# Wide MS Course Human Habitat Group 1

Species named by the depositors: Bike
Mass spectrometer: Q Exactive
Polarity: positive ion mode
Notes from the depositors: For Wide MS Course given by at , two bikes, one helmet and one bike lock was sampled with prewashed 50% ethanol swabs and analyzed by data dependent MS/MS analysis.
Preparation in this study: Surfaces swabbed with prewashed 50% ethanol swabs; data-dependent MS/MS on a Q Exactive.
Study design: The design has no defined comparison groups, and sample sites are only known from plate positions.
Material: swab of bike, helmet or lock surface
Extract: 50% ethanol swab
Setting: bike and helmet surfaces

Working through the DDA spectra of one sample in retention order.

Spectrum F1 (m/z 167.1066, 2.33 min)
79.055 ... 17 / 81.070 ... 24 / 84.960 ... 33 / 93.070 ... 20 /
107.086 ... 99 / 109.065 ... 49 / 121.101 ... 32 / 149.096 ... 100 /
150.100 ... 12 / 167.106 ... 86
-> The ion is C10H15O2+. Confidence 1.00.
Peak assignments: 167.106: C10H15O2+ (precursor); 149.096: C10H13O+; 121.101: C9H13+; 109.065: C7H9O+; 107.086: C8H11+; 93.070: C7H9+; 81.070: C6H9+; 79.055: C6H7+

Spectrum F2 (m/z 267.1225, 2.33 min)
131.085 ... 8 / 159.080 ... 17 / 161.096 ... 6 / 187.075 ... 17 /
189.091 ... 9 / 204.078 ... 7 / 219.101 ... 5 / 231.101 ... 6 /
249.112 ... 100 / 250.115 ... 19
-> Ion C14H19O5+, likely [M+H]+ of C14H18O5; structure open. Confidence 0.95.
Peak assignments: 249.112: C14H17O4+; 231.101: C14H15O3+; 219.101: C13H15O3+; 189.091: C12H13O2+; 187.075: C12H11O2+; 161.096: C11H13O+; 159.080: C11H11O+; 131.085: C10H11+

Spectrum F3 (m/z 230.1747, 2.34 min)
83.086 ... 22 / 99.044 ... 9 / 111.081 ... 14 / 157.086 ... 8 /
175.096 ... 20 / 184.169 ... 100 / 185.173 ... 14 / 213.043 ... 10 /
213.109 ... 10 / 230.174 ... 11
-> Ion C12H24NO3+, likely [M+H]+ of C12H23NO3; structure open. Likely class: Carboxylic acids and derivatives. Confidence 0.96.
Peak assignments: 230.174: C12H24NO3+ (precursor); 184.169: C11H22NO+; 157.086: C8H13O3+; 111.081: C7H11O+; 99.044: C5H7O2+; 83.086: C6H11+

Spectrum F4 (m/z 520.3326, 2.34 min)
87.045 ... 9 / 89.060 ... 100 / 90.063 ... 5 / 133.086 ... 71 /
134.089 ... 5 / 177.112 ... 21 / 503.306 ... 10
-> Level 2: undecaethylene glycol | C22H46O12 | [M+NH4]+ | OCCOCCOCCOCCOCCOCCOCCOCCOCCOCCOCCO.
Peak assignments: 503.306: C22H47O12+; 177.112: C8H17O4+; 133.086: C6H13O3+; 89.060: C4H9O2+; 87.045: C4H7O2+

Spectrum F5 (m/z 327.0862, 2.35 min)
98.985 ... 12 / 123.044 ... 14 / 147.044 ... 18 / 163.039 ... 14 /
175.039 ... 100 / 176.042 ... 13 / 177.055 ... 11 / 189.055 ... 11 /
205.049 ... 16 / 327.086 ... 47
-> The ion is C18H15O6+. Confidence 1.00.
Peak assignments: 327.086: C18H15O6+ (precursor); 205.049: C11H9O4+; 189.055: C11H9O3+; 177.055: C10H9O3+; 175.039: C10H7O3+; 163.039: C9H7O3+; 147.044: C9H7O2+; 123.044: C7H7O2+

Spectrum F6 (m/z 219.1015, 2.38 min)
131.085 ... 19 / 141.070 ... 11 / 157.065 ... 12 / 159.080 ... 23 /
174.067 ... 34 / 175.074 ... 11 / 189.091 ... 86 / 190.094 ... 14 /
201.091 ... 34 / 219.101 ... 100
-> The ion is C13H15O3+. May be an in-source fragment. Confidence 1.00.
Peak assignments: 219.101: C13H15O3+ (precursor); 201.091: C13H13O2+; 189.091: C12H13O2+; 174.067: C11H10O2+•; 159.080: C11H11O+; 157.065: C11H9O+; 141.070: C11H9+; 131.085: C10H11+

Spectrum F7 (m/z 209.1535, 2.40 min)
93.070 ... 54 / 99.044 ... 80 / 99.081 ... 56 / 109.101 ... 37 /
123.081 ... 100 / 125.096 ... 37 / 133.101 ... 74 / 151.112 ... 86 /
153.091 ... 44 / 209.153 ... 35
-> The ion is C13H21O2+. Confidence 1.00.
Peak assignments: 209.153: C13H21O2+ (precursor); 153.091: C9H13O2+; 151.112: C10H15O+; 133.101: C10H13+; 125.096: C8H13O+; 123.081: C8H11O+; 109.101: C8H13+; 99.081: C6H11O+; 99.044: C5H7O2+; 93.070: C7H9+

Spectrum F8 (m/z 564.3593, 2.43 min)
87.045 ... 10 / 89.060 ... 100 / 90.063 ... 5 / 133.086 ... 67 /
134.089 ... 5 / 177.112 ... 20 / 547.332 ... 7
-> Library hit: dodecaethylene glycol; C24H50O13; [M+NH4]+; OCCOCCOCCOCCOCCOCCOCCOCCOCCOCCOCCOCCO.
Peak assignments: 547.332: C24H51O13+; 177.112: C8H17O4+; 133.086: C6H13O3+; 89.060: C4H9O2+; 87.045: C4H7O2+

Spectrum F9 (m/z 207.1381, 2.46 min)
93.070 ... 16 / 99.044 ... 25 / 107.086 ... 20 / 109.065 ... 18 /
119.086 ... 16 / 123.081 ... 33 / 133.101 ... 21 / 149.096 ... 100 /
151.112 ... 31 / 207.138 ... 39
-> The ion is C13H19O2+. Confidence 1.00.
Peak assignments: 207.138: C13H19O2+ (precursor); 151.112: C10H15O+; 149.096: C10H13O+; 133.101: C10H13+; 123.081: C8H11O+; 119.086: C9H11+; 109.065: C7H9O+; 107.086: C8H11+; 99.044: C5H7O2+; 93.070: C7H9+

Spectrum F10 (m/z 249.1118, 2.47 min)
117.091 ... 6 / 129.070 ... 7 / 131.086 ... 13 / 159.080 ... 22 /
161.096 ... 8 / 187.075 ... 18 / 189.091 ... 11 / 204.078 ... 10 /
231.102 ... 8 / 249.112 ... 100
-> The ion is C14H17O4+. Confidence 1.00.
Peak assignments: 249.112: C14H17O4+ (precursor); 231.102: C14H15O3+; 204.078: C12H12O3+•; 189.091: C12H13O2+; 187.075: C12H11O2+; 161.096: C11H13O+; 159.080: C11H11O+; 131.086: C10H11+; 129.070: C10H9+; 117.091: C6H13O2+

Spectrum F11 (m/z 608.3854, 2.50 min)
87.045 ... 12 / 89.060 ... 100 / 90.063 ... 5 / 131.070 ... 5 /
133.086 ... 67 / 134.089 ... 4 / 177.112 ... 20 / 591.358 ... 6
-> [M+NH4]+, C26H54O14, OCCOCCOCCOCCOCCOCCOCCOCCOCCOCCOCCOCCOCCO, HO-PEG13-OH [level 2].
Peak assignments: 177.112: C8H17O4+; 133.086: C6H13O3+; 89.060: C4H9O2+; 87.045: C4H7O2+

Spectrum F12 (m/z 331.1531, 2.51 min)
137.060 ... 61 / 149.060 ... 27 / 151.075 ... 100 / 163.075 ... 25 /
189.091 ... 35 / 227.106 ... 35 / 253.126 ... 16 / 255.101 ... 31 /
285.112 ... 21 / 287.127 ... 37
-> Ion C19H23O5+, likely [M+H]+ of C19H22O5; structure open. Confidence 0.96.
Peak assignments: 287.127: C17H19O4+; 285.112: C17H17O4+; 255.101: C16H15O3+; 227.106: C15H15O2+; 189.091: C12H13O2+; 163.075: C10H11O2+; 151.075: C9H11O2+; 149.060: C9H9O2+; 137.060: C8H9O2+

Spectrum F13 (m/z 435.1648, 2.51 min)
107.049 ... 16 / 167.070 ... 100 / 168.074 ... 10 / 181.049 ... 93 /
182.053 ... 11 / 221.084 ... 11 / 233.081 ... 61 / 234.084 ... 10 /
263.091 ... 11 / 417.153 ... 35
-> Ion C22H27O9+, likely [M+H]+ of C22H26O9; structure open. Likely class: Furanoid lignans. Confidence 0.99.
Ranked candidates for C22H26O9 [M+H]+: Ciwujiatone, COc1cc(C(=O)C2COC(c3cc(OC)c(O)c(OC)c3)C2CO)cc(OC)c1O 0.45; COc1cc(C2OCC3C2COC3(O)c2cc(OC)c(O)c(OC)c2)cc(OC)c1O (in silico) 0.03; none of these 0.52
Peak assignments: 417.153: C22H25O8+; 263.091: C14H15O5+; 233.081: C13H13O4+; 181.049: C9H9O4+; 167.070: C9H11O3+; 107.049: C7H7O+

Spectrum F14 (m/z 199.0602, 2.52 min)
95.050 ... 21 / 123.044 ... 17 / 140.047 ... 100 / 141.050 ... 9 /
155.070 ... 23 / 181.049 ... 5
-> Level 2: Syringic acid | C9H10O5 | [M+H]+ | c1(O)c(OC)cc(C(=O)O)cc1OC. (Benzenoids / Benzene and substituted derivatives).
Peak assignments: 181.049: C9H9O4+; 155.070: C8H11O3+; 140.047: C7H8O3+•; 123.044: C7H7O2+; 95.050: C6H7O+

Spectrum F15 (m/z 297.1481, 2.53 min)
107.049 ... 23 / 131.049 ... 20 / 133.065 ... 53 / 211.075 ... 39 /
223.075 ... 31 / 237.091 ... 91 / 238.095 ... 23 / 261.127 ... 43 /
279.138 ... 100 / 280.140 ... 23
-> The ion is C19H21O3+. Confidence 0.98.
Peak assignments: 279.138: C19H19O2+; 261.127: C19H17O+; 237.091: C16H13O2+; 223.075: C15H11O2+; 211.075: C14H11O2+; 133.065: C9H9O+; 131.049: C9H7O+; 107.049: C7H7O+

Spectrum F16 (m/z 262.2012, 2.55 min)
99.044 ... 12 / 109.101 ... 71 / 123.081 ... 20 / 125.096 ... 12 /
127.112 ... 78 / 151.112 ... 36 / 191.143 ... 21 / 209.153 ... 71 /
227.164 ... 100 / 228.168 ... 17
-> Ion C13H28NO4+, likely [M+NH4]+ of C13H24O4; structure open. Confidence 0.99.
Ranked candidates for C13H24O4 [M+NH4]+: CC(=O)CCC(O)C1(C)CCC(C(C)(C)O)O1 0.11; none of these 0.89
Peak assignments: 227.164: C13H23O3+; 209.153: C13H21O2+; 191.143: C13H19O+; 151.112: C10H15O+; 127.112: C8H15O+; 125.096: C8H13O+; 123.081: C8H11O+; 109.101: C8H13+; 99.044: C5H7O2+

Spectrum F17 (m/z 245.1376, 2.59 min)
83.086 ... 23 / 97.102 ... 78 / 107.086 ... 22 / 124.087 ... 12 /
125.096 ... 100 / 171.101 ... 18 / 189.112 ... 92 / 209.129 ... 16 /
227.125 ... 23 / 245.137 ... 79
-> The ion is C12H21O5+. Confidence 0.99.
Peak assignments: 245.137: C12H21O5+ (precursor); 189.112: C9H17O4+; 171.101: C9H15O3+; 125.096: C8H13O+; 107.086: C8H11+; 97.102: C7H13+; 83.086: C6H11+

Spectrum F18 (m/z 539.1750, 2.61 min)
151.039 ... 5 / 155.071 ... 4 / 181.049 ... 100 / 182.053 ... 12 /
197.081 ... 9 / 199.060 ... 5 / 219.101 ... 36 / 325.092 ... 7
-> Ion C25H31O13+, likely [M+H]+ of C25H30O13; structure open. Likely class: Tannins. Confidence 0.99.
Ranked candidates for C25H30O13 [M+H]+: COc1cc(C(=O)CCO)ccc1OC1OC(COC(=O)c2cc(OC)c(O)c(OC)c2)C(O)C(O)C1O (in silico) 0.09; COc1cc(C(=O)CCOC2OC(COC(=O)c3cc(OC)c(O)c(OC)c3)C(O)C(O)C2O)ccc1O (in silico) 0.03; none of these 0.88
Peak assignments: 325.092: C15H17O8+; 219.101: C13H15O3+; 199.060: C9H11O5+; 197.081: C10H13O4+; 181.049: C9H9O4+; 155.071: C8H11O3+; 151.039: C8H7O3+

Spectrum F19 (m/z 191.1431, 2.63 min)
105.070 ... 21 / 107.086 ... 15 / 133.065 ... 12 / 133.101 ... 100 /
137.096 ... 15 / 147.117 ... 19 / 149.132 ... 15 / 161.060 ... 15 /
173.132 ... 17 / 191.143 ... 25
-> The ion is C13H19O+. Confidence 1.00.
Peak assignments: 191.143: C13H19O+ (precursor); 173.132: C13H17+; 149.132: C11H17+; 147.117: C11H15+; 137.096: C9H13O+; 133.101: C10H13+; 133.065: C9H9O+; 107.086: C8H11+; 105.070: C8H9+

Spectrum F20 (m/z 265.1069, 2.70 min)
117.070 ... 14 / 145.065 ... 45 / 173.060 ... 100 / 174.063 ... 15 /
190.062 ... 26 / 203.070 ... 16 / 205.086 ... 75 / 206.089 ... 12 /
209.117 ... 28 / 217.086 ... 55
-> The ion is C14H17O5+. Confidence 1.00.
Peak assignments: 217.086: C13H13O3+; 209.117: C12H17O3+; 205.086: C12H13O3+; 203.070: C12H11O3+; 190.062: C11H10O3+•; 173.060: C11H9O2+; 145.065: C10H9O+; 117.070: C9H9+

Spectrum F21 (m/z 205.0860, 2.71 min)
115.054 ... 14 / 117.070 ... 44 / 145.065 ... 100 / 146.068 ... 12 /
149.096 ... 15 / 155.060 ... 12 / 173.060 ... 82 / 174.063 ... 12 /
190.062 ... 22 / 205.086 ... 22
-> Level 3: related to the [M+H-H2O]+ ion of Sinapyl alcohol, COc1cc(C=CCO)cc(OC)c1O, with +C (+12.0000 Da). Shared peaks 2, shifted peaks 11. That gives C12H13O3+. The link is tentative. Possibly an in-source product of F20.
Peak assignments: 205.086: C12H13O3+ (precursor); 190.062: C11H10O3+•; 173.060: C11H9O2+; 145.065: C10H9O+; 117.070: C9H9+; 115.054: C9H7+

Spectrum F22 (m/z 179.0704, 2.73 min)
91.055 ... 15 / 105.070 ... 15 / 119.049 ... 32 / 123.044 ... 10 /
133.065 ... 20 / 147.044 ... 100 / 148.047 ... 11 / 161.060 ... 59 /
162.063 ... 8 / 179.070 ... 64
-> Level 2: Coniferyl aldehyde | C10H10O3 | [M+H]+ | COc1cc(C=CC=O)ccc1O.
Peak assignments: 179.070: C10H11O3+ (precursor); 161.060: C10H9O2+; 147.044: C9H7O2+ coumaroyl acylium; 133.065: C9H9O+; 123.044: C7H7O2+; 119.049: C8H7O+; 105.070: C8H9+; 91.055: C7H7+ benzyl/tropylium

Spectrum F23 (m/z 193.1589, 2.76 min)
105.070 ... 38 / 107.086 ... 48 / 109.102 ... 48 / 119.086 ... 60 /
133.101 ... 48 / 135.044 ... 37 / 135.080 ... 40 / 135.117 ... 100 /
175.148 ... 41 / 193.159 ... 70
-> The ion is C13H21O+. Confidence 1.00.
Peak assignments: 193.159: C13H21O+ (precursor); 175.148: C13H19+; 135.117: C10H15+; 135.080: C9H11O+; 133.101: C10H13+; 119.086: C9H11+; 109.102: C8H13+; 107.086: C8H11+; 105.070: C8H9+

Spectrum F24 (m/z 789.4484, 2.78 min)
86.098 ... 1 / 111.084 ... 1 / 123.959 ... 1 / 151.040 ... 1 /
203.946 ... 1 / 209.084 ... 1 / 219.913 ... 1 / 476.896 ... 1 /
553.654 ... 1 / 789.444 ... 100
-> Unknown.

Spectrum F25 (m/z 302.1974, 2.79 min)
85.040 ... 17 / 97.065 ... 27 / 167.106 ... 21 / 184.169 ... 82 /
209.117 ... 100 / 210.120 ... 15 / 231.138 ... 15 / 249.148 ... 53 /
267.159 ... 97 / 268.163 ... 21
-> The ion is C15H28NO5+. Confidence 1.00.
Peak assignments: 267.159: C15H23O4+; 249.148: C15H21O3+; 231.138: C15H19O2+; 209.117: C12H17O3+; 184.169: C11H22NO+; 167.106: C10H15O2+; 97.065: C6H9O+

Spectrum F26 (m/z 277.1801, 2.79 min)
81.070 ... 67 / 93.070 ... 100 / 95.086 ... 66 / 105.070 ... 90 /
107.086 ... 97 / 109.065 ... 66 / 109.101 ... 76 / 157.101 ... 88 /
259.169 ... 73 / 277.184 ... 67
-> Unassigned.

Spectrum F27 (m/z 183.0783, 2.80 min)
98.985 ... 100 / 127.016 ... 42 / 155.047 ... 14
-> [M+H]+ of C6H15O4P: Triethyl phosphate, CCOP(=O)(OCC)OCC. Likely class: Organic phosphoric acids and derivatives. Confidence 0.98.
Ranked candidates for C6H15O4P [M+H]+: Triethyl phosphate, CCOP(=O)(OCC)OCC 0.98; none of these 0.02
Peak assignments: 155.047: C4H12O4P+; 127.016: C2H8O4P+; 98.985: H4O4P+

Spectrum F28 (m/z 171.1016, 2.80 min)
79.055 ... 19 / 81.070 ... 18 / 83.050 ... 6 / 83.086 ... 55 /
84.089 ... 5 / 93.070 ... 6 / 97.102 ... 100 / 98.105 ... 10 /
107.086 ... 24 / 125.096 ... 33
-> The ion is C9H15O3+. Confidence 1.00.
Peak assignments: 125.096: C8H13O+; 107.086: C8H11+; 97.102: C7H13+; 93.070: C7H9+; 83.086: C6H11+; 83.050: C5H7O+; 81.070: C6H9+; 79.055: C6H7+

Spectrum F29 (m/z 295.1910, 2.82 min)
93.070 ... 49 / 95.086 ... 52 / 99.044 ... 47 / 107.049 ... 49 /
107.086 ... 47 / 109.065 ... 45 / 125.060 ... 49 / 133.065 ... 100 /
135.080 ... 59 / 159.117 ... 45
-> Ion C17H27O4+, likely [M+H]+ of C17H26O4; structure open. Confidence 0.97.
Peak assignments: 159.117: C12H15+; 135.080: C9H11O+; 133.065: C9H9O+; 125.060: C7H9O2+; 109.065: C7H9O+; 107.086: C8H11+; 107.049: C7H7O+; 99.044: C5H7O2+; 95.086: C7H11+; 93.070: C7H9+

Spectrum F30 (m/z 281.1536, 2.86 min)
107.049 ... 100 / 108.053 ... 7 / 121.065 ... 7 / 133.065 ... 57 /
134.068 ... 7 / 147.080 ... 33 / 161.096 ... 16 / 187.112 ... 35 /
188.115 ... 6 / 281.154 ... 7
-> The ion is C19H21O2+. Confidence 0.98.
Peak assignments: 281.154: C19H21O2+ (precursor); 187.112: C13H15O+; 161.096: C11H13O+; 147.080: C10H11O+; 133.065: C9H9O+; 121.065: C8H9O+; 107.049: C7H7O+

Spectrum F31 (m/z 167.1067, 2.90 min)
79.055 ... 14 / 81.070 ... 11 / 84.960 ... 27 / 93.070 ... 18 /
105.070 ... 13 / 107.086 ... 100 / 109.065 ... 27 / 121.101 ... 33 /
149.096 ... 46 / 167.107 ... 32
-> The ion is C10H15O2+. Confidence 1.00.
Peak assignments: 167.107: C10H15O2+ (precursor); 149.096: C10H13O+; 121.101: C9H13+; 109.065: C7H9O+; 107.086: C8H11+; 105.070: C8H9+; 93.070: C7H9+; 81.070: C6H9+; 79.055: C6H7+

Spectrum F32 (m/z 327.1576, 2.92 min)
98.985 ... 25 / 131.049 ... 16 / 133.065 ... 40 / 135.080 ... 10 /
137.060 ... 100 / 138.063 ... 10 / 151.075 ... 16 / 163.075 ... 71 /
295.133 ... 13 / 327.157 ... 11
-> The ion is C20H23O4+. Confidence 1.00.
Peak assignments: 327.157: C20H23O4+ (precursor); 295.133: C19H19O3+; 163.075: C10H11O2+; 151.075: C9H11O2+; 137.060: C8H9O2+; 135.080: C9H11O+; 133.065: C9H9O+; 131.049: C9H7O+

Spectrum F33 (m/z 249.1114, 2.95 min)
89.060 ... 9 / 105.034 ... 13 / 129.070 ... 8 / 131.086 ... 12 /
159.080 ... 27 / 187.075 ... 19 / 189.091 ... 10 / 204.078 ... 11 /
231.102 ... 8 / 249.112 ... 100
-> The ion is C14H17O4+. Confidence 1.00.
Peak assignments: 249.112: C14H17O4+ (precursor); 231.102: C14H15O3+; 204.078: C12H12O3+•; 189.091: C12H13O2+; 187.075: C12H11O2+; 159.080: C11H11O+; 131.086: C10H11+; 129.070: C10H9+; 105.034: C7H5O+

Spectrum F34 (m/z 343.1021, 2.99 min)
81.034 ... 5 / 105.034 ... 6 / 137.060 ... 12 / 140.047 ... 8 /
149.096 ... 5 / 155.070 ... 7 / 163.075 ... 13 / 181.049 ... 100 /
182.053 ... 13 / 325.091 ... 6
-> The ion is C15H19O9+. Confidence 1.00.
Peak assignments: 325.091: C15H17O8+; 181.049: C9H9O4+; 163.075: C10H11O2+; 155.070: C8H11O3+; 149.096: C10H13O+; 137.060: C8H9O2+; 105.034: C7H5O+; 81.034: C5H5O+

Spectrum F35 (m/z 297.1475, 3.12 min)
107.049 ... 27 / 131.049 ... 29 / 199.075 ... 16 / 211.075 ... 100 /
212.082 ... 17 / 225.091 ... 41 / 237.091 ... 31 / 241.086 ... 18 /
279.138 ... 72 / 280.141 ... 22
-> Ion C19H21O3+, likely [M+H]+ of C19H20O3; structure open. Confidence 0.98.
Ranked candidates for C19H20O3 [M+H]+: Acerogenin L, O=C1CCCCc2ccc(cc2)Oc2cc(ccc2O)CC1 0.06; Oc1ccc2cc1Oc1ccc(cc1)CCC(O)CCC=C2 (in silico) 0.04; none of these 0.90
Peak assignments: 279.138: C19H19O2+; 241.086: C15H13O3+; 237.091: C16H13O2+; 225.091: C15H13O2+; 211.075: C14H11O2+; 199.075: C13H11O2+; 131.049: C9H7O+; 107.049: C7H7O+

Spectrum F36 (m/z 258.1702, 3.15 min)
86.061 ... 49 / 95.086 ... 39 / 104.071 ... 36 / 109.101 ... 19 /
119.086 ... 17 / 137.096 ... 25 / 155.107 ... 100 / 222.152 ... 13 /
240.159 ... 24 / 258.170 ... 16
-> Ion C13H24NO4+, likely [M+H]+ of C13H23NO4; structure open. Confidence 0.89.
Peak assignments: 258.170: C13H24NO4+ (precursor); 240.159: C13H22NO3+; 155.107: C9H15O2+; 137.096: C9H13O+; 119.086: C9H11+; 109.101: C8H13+; 104.071: C4H10NO2+; 95.086: C7H11+; 86.061: C4H8NO+

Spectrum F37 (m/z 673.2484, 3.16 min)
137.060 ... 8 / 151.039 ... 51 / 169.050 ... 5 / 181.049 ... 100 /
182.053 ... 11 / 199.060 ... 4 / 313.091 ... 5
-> The ion is C34H41O14+. Confidence 0.97.
Peak assignments: 313.091: C14H17O8+; 199.060: C9H11O5+; 181.049: C9H9O4+; 169.050: C8H9O4+; 151.039: C8H7O3+; 137.060: C8H9O2+

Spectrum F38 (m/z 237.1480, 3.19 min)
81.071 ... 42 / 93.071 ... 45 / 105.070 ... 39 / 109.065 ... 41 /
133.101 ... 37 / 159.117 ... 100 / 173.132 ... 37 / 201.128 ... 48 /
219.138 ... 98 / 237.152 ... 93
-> Not annotated.
